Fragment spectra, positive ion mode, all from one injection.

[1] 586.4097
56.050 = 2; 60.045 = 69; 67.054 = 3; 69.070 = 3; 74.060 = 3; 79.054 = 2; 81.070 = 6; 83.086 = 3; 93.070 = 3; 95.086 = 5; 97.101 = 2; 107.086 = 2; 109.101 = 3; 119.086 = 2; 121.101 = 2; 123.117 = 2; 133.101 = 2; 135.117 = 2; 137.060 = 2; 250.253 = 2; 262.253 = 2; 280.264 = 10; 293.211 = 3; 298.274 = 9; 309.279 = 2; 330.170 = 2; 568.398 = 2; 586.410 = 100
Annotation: Composition C35H56NO6+; not identified further. Estimated probability 0.93. Retention 8.5 min.
Assigned peaks: 586.410: C35H56NO6+ (precursor); 298.274: C18H36NO2+; 293.211: C18H29O3+; 280.264: C18H34NO+; 109.101: C8H13+; 95.086: C7H11+; 83.086: C6H11+; 81.070: C6H9+; 69.070: C5H9+; 67.054: C5H7+; 60.045: C2H6NO+

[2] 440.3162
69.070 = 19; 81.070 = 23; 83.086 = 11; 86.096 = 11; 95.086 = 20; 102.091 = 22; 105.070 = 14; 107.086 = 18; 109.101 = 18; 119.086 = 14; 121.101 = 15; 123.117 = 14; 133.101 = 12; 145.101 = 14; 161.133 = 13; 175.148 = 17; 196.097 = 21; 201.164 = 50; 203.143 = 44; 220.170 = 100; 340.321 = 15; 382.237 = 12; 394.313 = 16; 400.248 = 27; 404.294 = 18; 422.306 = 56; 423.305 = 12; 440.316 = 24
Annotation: Composition C28H42NO3+; not identified further. Estimated probability 0.98. Retention 7.5 min.
Assigned peaks: 440.316: C28H42NO3+ (precursor); 422.306: C28H40NO2+ (H2O lost); 404.294: C28H38NO+ (2 H2O lost); 382.237: C24H32NO3+ (C4H10 lost); 220.170: C14H22NO+; 203.143: C14H19O+; 201.164: C15H21+; 196.097: C10H14NO3+; 175.148: C13H19+; 161.133: C12H17+; 145.101: C11H13+; 133.101: C10H13+; 123.117: C9H15+; 121.101: C9H13+; 119.086: C9H11+; 109.101: C8H13+; 107.086: C8H11+; 105.070: C8H9+; 102.091: C5H12NO+; 95.086: C7H11+; 86.096: C5H12N+; 83.086: C6H11+; 81.070: C6H9+; 69.070: C5H9+

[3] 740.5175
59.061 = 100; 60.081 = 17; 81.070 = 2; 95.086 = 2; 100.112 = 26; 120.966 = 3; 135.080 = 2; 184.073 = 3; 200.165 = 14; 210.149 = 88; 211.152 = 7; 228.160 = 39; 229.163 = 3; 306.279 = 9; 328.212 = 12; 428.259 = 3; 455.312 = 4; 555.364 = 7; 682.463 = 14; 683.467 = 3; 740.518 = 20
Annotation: Composition C38H70N5O9+; not identified further. Another ion of the same compound would help confirm this. Estimated probability 0.90. Retention 8.1 min.
Assigned peaks: 740.518: C38H70N5O9+ (precursor); 682.463: C36H64N3O9+ (C2H6N2 lost); 555.364: C29H51N2O8+ (C9H19N3O lost); 455.312: C24H43N2O6+; 328.212: C17H30NO5+; 306.279: C20H36NO+; 228.160: C12H22NO3+; 210.149: C12H20NO2+; 200.165: C11H22NO2+; 100.112: C6H14N+; 60.081: C3H10N+; 59.061: C2H7N2+

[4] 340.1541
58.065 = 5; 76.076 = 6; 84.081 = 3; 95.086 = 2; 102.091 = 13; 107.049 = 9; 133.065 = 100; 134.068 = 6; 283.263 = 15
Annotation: Formula only (level 4): ion C20H22NO4+; adduct uncertain. Retention 7.8 min.
Assigned peaks: 133.065: C9H9O+; 107.049: C7H7O+; 102.091: C5H12NO+; 76.076: C3H10NO+; 58.065: C3H8N+

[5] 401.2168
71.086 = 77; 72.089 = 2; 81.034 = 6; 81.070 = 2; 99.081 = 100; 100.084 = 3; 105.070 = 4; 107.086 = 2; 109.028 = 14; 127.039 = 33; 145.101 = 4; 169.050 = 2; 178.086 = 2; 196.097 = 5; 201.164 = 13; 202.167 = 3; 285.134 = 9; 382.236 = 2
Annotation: Ion C20H33O8+, likely [M+H]+ of C20H32O8; structure open. Estimated probability 0.74. Retention 8.2 min.
Assigned peaks: 285.134: C14H21O6+ (C6H12O2 lost); 201.164: C15H21+; 145.101: C11H13+; 127.039: C6H7O3+; 109.028: C6H5O2+; 99.081: C6H11O+; 81.034: C5H5O+; 71.086: C5H11+

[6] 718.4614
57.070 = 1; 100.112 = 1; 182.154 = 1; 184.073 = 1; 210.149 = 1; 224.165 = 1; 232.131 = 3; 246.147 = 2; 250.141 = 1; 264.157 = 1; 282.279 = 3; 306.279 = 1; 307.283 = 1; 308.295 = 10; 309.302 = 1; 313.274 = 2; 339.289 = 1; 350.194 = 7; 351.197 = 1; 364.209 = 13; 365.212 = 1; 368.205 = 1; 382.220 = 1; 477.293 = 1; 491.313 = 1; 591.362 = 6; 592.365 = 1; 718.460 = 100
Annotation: Ion C37H65N3NaO9+, likely [M+Na]+ of C37H65N3O9; structure open. Class: Peptidomimetics. Estimated probability 0.95. Retention 8.3 min.
Assigned peaks: 718.460: C37H65N3NaO9+ (precursor); 591.362: C30H52N2NaO8+ (C7H13NO lost); 491.313: C27H43N2O6+; 477.293: C24H42N2NaO6+; 382.220: C18H33NNaO6+; 368.205: C17H31NNaO6+; 339.289: C21H39O3+; 313.274: C19H37O3+; 308.295: C20H38NO+; 306.279: C20H36NO+; 282.279: C18H36NO+; 264.157: C13H23NNaO3+; 250.141: C12H21NNaO3+; 246.147: C13H21NNaO2+; 232.131: C12H19NNaO2+; 224.165: C13H22NO2+; 210.149: C12H20NO2+; 184.073: C10H11NNaO+; 182.154: C11H20NO+; 100.112: C6H14N+; 57.070: C4H9+

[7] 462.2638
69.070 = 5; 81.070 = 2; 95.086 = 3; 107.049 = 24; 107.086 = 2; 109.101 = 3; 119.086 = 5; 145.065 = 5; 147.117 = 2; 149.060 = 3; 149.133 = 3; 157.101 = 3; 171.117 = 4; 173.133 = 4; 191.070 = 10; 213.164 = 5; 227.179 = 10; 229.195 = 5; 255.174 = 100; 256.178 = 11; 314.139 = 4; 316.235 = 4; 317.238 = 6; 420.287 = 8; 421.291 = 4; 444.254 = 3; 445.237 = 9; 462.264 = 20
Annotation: Composition C29H36NO4+; not identified further. Estimated probability 0.99. Retention 8.0 min.
Assigned peaks: 462.264: C29H36NO4+ (precursor); 445.237: C29H33O4+ (NH3 lost); 314.139: C18H20NO4+ (C11H16 lost); 255.174: C18H23O+; 229.195: C17H25+; 227.179: C17H23+; 213.164: C16H21+; 191.070: C11H11O3+; 171.117: C13H15+; 145.065: C10H9O+; 119.086: C9H11+; 107.049: C7H7O+; 69.070: C5H9+

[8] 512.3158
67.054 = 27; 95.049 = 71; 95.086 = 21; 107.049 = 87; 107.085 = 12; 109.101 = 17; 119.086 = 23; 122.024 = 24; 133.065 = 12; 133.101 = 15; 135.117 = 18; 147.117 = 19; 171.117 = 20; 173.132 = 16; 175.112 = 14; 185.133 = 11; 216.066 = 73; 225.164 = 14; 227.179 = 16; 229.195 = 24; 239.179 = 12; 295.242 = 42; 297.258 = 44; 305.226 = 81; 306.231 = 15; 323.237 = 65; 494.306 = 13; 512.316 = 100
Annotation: Composition C34H42NO3+; not identified further. Estimated probability 0.95. Retention 7.8 min.
Assigned peaks: 512.316: C34H42NO3+ (precursor); 494.306: C34H40NO2+ (H2O lost); 323.237: C23H31O+ (C11H11NO2 lost); 305.226: C23H29+; 297.258: C22H33+; 295.242: C22H31+; 239.179: C18H23+; 229.195: C17H25+; 227.179: C17H23+; 225.164: C17H21+; 216.066: C12H10NO3+; 185.133: C14H17+; 175.112: C12H15O+; 173.132: C13H17+; 171.117: C13H15+; 147.117: C11H15+; 135.117: C10H15+; 133.101: C10H13+; 133.065: C9H9O+; 122.024: C6H4NO2+; 119.086: C9H11+; 109.101: C8H13+; 107.085: C8H11+; 107.049: C7H7O+; 95.086: C7H11+; 95.049: C6H7O+; 67.054: C5H7+

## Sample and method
Instrument: Q Exactive
Method: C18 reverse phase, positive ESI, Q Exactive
Run type: pooled QC
Title: Chemical and Genetic Fungal Diversity
Tags: LCMS, ALTERNARIA
